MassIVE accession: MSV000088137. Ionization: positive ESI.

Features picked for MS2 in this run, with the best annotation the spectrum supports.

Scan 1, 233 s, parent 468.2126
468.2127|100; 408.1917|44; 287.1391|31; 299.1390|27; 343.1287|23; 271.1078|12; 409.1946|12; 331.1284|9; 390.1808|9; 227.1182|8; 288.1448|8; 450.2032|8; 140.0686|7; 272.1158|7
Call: Likely formula C25H29N3O6 ([M+H]+, ion C25H30N3O6+). Confidence 0.95.
Fragment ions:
m/z 468.2127 C25H30N3O6+ (precursor)
m/z 450.2032 C25H28N3O5+
m/z 408.1917 C23H26N3O4+
m/z 390.1808 C23H24N3O3+
m/z 343.1287 C18H19N2O5+
m/z 331.1284 C17H19N2O5+
m/z 299.1390 C17H19N2O3+
m/z 287.1391 C16H19N2O3+
m/z 272.1158 C15H16N2O3+•
m/z 271.1078 C15H15N2O3+
m/z 227.1182 C14H15N2O+

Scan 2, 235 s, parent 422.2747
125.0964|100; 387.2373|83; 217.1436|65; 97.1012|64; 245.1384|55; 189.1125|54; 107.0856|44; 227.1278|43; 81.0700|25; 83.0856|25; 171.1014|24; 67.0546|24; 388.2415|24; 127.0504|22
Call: Likely formula C20H36O8 ([M+NH4]+, ion C20H40NO8+). Confidence 0.98.
Fragment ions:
m/z 387.2373 C20H35O7+
m/z 245.1384 C12H21O5+
m/z 227.1278 C12H19O4+
m/z 217.1436 C11H21O4+
m/z 189.1125 C9H17O4+
m/z 171.1014 C9H15O3+
m/z 125.0964 C8H13O+
m/z 107.0856 C8H11+
m/z 97.1012 C7H13+
m/z 83.0856 C6H11+
m/z 81.0700 C6H9+
m/z 67.0546 C5H7+

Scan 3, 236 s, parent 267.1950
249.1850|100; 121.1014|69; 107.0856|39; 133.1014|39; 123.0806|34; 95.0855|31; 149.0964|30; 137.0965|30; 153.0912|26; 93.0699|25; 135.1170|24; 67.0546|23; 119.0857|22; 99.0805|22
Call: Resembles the [M+H-2H2O]+ spectrum of FA 18:2;O3 (m/z 293.2111); the precursor differs by -C2H2. 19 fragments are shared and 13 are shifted. That gives C16H27O3+. The scaffold is a hypothesis.
Fragment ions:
m/z 249.1850 C16H25O2+
m/z 149.0964 C10H13O+
m/z 137.0965 C9H13O+
m/z 135.1170 C10H15+
m/z 133.1014 C10H13+
m/z 123.0806 C8H11O+
m/z 121.1014 C9H13+
m/z 119.0857 C9H11+
m/z 107.0856 C8H11+
m/z 99.0805 C6H11O+
m/z 95.0855 C7H11+
m/z 93.0699 C7H9+
m/z 67.0546 C5H7+

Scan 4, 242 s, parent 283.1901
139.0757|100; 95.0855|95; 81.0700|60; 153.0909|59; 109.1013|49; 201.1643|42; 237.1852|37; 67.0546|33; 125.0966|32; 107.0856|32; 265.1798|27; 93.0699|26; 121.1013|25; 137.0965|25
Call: Ion formula C16H27O4+; adduct and structure open. Confidence 0.99.
Fragment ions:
m/z 265.1798 C16H25O3+
m/z 237.1852 C15H25O2+
m/z 201.1643 C15H21+
m/z 153.0909 C9H13O2+
m/z 139.0757 C8H11O2+
m/z 137.0965 C9H13O+
m/z 125.0966 C8H13O+
m/z 121.1013 C9H13+
m/z 109.1013 C8H13+
m/z 107.0856 C8H11+
m/z 95.0855 C7H11+
m/z 93.0699 C7H9+
m/z 81.0700 C6H9+
m/z 67.0546 C5H7+

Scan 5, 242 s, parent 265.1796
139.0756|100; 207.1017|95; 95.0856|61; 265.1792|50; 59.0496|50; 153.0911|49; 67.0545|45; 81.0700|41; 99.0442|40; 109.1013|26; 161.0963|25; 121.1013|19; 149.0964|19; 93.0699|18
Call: Level 4: C16H25O3+. Possibly an in-source product of 4.
Fragment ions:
m/z 265.1792 C16H25O3+ (precursor)
m/z 207.1017 C12H15O3+
m/z 161.0963 C11H13O+
m/z 153.0911 C9H13O2+
m/z 149.0964 C10H13O+
m/z 139.0756 C8H11O2+
m/z 121.1013 C9H13+
m/z 109.1013 C8H13+
m/z 99.0442 C5H7O2+
m/z 95.0856 C7H11+
m/z 93.0699 C7H9+
m/z 81.0700 C6H9+
m/z 67.0545 C5H7+
m/z 59.0496 C3H7O+

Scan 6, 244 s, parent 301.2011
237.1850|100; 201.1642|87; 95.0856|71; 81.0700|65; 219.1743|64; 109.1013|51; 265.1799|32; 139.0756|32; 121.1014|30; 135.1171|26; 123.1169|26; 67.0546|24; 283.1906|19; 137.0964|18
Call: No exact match. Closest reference: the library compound, O=C(O)CCCCCCCCCCC(=O)CCCCC(=O)O ([M+H]+ 315.2166), shifted by -14.0157 (-CH2). (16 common, 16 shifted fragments) Formula C16H28O5, [M+H]+. Treat the relationship as a lead only.
Fragment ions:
m/z 283.1906 C16H27O4+
m/z 265.1799 C16H25O3+
m/z 237.1850 C15H25O2+
m/z 219.1743 C15H23O+
m/z 201.1642 C15H21+
m/z 137.0964 C9H13O+
m/z 135.1171 C10H15+
m/z 123.1169 C9H15+
m/z 121.1014 C9H13+
m/z 109.1013 C8H13+
m/z 95.0856 C7H11+
m/z 81.0700 C6H9+
m/z 67.0546 C5H7+

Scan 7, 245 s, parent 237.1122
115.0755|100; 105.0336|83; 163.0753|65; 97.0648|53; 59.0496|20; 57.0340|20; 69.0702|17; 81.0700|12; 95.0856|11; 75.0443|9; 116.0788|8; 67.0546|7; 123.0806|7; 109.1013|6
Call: Likely formula C13H16O4 ([M+H]+, ion C13H17O4+). Confidence 0.92.
Fragment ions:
m/z 163.0753 C10H11O2+
m/z 123.0806 C8H11O+
m/z 115.0755 C6H11O2+
m/z 109.1013 C8H13+
m/z 105.0336 C7H5O+
m/z 97.0648 C6H9O+
m/z 95.0856 C7H11+
m/z 81.0700 C6H9+
m/z 75.0443 C3H7O2+
m/z 69.0702 C5H9+
m/z 67.0546 C5H7+
m/z 59.0496 C3H7O+
m/z 57.0340 C3H5O+

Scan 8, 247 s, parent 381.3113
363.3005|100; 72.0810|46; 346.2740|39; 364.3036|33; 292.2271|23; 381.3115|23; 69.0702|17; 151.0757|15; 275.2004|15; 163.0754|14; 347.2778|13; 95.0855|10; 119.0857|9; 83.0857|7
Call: Likely formula C22H40N2O3 ([M+H]+, ion C22H41N2O3+). Confidence 0.92.
Fragment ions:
m/z 381.3115 C22H41N2O3+ (precursor)
m/z 363.3005 C22H39N2O2+
m/z 346.2740 C22H36NO2+
m/z 292.2271 C18H30NO2+
m/z 163.0754 C10H11O2+
m/z 151.0757 C9H11O2+
m/z 119.0857 C9H11+
m/z 95.0855 C7H11+
m/z 83.0857 C6H11+
m/z 72.0810 C4H10N+
m/z 69.0702 C5H9+

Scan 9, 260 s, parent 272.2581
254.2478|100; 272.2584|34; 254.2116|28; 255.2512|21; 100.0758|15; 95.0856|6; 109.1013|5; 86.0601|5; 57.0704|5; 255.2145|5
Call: Likely formula C16H33NO2 ([M+H]+, ion C16H34NO2+). Confidence 0.76.
Fragment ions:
m/z 272.2584 C16H34NO2+ (precursor)
m/z 254.2478 C16H32NO+
m/z 109.1013 C8H13+
m/z 100.0758 C5H10NO+
m/z 95.0856 C7H11+
m/z 86.0601 C4H8NO+
m/z 57.0704 C4H9+
Structure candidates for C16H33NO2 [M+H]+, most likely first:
CCCCCCCCCCCCN1CCOC(O)C1 (in silico), p=11%
other, p=89%

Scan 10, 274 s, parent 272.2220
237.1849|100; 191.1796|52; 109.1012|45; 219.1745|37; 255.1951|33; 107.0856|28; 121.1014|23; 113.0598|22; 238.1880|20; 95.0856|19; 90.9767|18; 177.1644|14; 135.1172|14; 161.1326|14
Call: Likely formula C15H26O3 ([M+NH4]+, ion C15H30NO3+). Confidence 0.98.
Fragment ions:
m/z 255.1951 C15H27O3+
m/z 237.1849 C15H25O2+
m/z 219.1745 C15H23O+
m/z 191.1796 C14H23+
m/z 177.1644 C13H21+
m/z 161.1326 C12H17+
m/z 135.1172 C10H15+
m/z 121.1014 C9H13+
m/z 113.0598 C6H9O2+
m/z 109.1012 C8H13+
m/z 107.0856 C8H11+
m/z 95.0856 C7H11+

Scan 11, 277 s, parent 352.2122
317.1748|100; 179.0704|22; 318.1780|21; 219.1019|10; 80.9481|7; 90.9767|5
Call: Likely formula C19H26O5 ([M+NH4]+, ion C19H30NO5+). Confidence 0.96.
Fragment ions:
m/z 317.1748 C19H25O4+
m/z 219.1019 C13H15O3+
m/z 179.0704 C10H11O3+

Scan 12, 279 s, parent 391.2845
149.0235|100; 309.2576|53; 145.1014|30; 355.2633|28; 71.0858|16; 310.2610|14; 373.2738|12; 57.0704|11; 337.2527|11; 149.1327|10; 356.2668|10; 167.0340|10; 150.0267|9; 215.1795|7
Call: Ion formula C24H39O4+; adduct and structure open. Confidence 1.00.
Fragment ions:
m/z 373.2738 C24H37O3+
m/z 355.2633 C24H35O2+
m/z 337.2527 C24H33O+
m/z 309.2576 C23H33+
m/z 215.1795 C16H23+
m/z 167.0340 C8H7O4+
m/z 149.1327 C11H17+
m/z 149.0235 C8H5O3+
m/z 145.1014 C11H13+
m/z 71.0858 C5H11+
m/z 57.0704 C4H9+

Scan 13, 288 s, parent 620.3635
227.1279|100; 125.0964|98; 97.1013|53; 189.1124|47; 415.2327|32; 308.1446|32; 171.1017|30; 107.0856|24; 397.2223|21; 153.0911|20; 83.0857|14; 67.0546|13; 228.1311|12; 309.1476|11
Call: Ion formula C30H54NO12+; adduct and structure open. Confidence 0.99.
Fragment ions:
m/z 415.2327 C21H35O8+
m/z 397.2223 C21H33O7+
m/z 308.1446 C23H18N+
m/z 227.1279 C12H19O4+
m/z 189.1124 C9H17O4+
m/z 171.1017 C9H15O3+
m/z 153.0911 C9H13O2+
m/z 125.0964 C8H13O+
m/z 107.0856 C8H11+
m/z 97.1013 C7H13+
m/z 83.0857 C6H11+
m/z 67.0546 C5H7+

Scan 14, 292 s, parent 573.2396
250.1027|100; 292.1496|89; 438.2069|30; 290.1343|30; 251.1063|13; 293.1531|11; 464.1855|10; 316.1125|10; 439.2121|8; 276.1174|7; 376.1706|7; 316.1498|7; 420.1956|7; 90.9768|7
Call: Likely formula C33H33FN2O6 ([M+H]+, ion C33H34FN2O6+). Confidence 0.96.
Fragment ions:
m/z 420.1956 C29H26NO2+
m/z 316.1498 C22H19FN+
m/z 292.1496 C20H19FN+
m/z 290.1343 C20H17FN+
m/z 250.1027 C17H13FN+

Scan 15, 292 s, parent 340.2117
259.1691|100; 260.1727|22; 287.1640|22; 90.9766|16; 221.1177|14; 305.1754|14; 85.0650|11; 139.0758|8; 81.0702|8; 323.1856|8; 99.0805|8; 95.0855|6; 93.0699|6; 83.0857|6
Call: Likely formula C18H26O5 ([M+NH4]+, ion C18H30NO5+). Confidence 0.92.
Fragment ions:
m/z 323.1856 C18H27O5+
m/z 305.1754 C18H25O4+
m/z 287.1640 C18H23O3+
m/z 259.1691 C17H23O2+
m/z 221.1177 C13H17O3+
m/z 139.0758 C8H11O2+
m/z 99.0805 C6H11O+
m/z 95.0855 C7H11+
m/z 93.0699 C7H9+
m/z 85.0650 C5H9O+
m/z 83.0857 C6H11+
m/z 81.0702 C6H9+

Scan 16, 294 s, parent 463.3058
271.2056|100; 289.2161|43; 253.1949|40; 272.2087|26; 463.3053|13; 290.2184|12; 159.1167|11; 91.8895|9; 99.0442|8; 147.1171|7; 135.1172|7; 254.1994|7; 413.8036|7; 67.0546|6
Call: Likely formula C27H42O6 ([M+H]+, ion C27H43O6+). Confidence 0.94.
Fragment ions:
m/z 463.3053 C27H43O6+ (precursor)
m/z 289.2161 C19H29O2+
m/z 271.2056 C19H27O+
m/z 253.1949 C19H25+
m/z 159.1167 C12H15+
m/z 147.1171 C11H15+
m/z 135.1172 C10H15+
m/z 99.0442 C5H7O2+
m/z 67.0546 C5H7+

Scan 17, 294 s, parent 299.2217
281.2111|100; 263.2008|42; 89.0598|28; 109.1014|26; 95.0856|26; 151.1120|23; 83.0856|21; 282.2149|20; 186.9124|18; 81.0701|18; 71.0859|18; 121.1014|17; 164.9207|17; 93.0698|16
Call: Likely formula C17H30O4 ([M+H]+, ion C17H31O4+). Confidence 0.82.
Fragment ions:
m/z 281.2111 C17H29O3+
m/z 263.2008 C17H27O2+
m/z 151.1120 C10H15O+
m/z 121.1014 C9H13+
m/z 109.1014 C8H13+
m/z 95.0856 C7H11+
m/z 93.0698 C7H9+
m/z 83.0856 C6H11+
m/z 81.0701 C6H9+
m/z 71.0859 C5H11+

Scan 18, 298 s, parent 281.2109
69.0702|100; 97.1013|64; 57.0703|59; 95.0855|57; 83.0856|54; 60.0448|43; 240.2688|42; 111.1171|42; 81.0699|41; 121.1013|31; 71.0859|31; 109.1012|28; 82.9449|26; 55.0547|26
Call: Ion formula C17H29O3+; adduct and structure open. Confidence 0.96.
Fragment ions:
m/z 121.1013 C9H13+
m/z 111.1171 C8H15+
m/z 109.1012 C8H13+
m/z 97.1013 C7H13+
m/z 95.0855 C7H11+
m/z 83.0856 C6H11+
m/z 81.0699 C6H9+
m/z 71.0859 C5H11+
m/z 69.0702 C5H9+
m/z 57.0703 C4H9+
m/z 55.0547 C4H7+
Structure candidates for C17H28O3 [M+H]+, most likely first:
3-[(E)-tetradec-1-enyl]oxetane-2,4-dione, CCCCCCCCCCCCC=CC1C(=O)OC1=O, p=4%
3-[(E)-tridec-2-enyl]oxolane-2,5-dione, CCCCCCCCCCC=CCC1CC(=O)OC1=O, p=4%
3-dodecyl-4-methylfuran-2,5-dione, CCCCCCCCCCCCC1=C(C)C(=O)OC1=O, p=3%
other, p=89%

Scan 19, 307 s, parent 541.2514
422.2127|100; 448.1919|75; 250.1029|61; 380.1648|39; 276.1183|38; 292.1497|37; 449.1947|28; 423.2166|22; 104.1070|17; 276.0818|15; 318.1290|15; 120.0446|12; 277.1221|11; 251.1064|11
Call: Ion formula C33H34FN2O4+; adduct and structure open. Confidence 1.00.
Fragment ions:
m/z 292.1497 C20H19FN+
m/z 276.1183 C19H15FN+
m/z 250.1029 C17H13FN+
m/z 120.0446 C7H6NO+
m/z 104.1070 C5H14NO+

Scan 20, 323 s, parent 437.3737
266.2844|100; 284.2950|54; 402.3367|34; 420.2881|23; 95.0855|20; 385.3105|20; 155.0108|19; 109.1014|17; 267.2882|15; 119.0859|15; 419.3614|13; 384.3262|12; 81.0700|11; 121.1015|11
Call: C26H49N2O3+ fits the precursor and fragments; [M+H]+ of C26H48N2O3. Structure not assigned.
Fragment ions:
m/z 402.3367 C26H44NO2+
m/z 384.3262 C26H42NO+
m/z 284.2950 C18H38NO+
m/z 266.2844 C18H36N+
m/z 121.1015 C9H13+
m/z 119.0859 C9H11+
m/z 109.1014 C8H13+
m/z 95.0855 C7H11+
m/z 81.0700 C6H9+
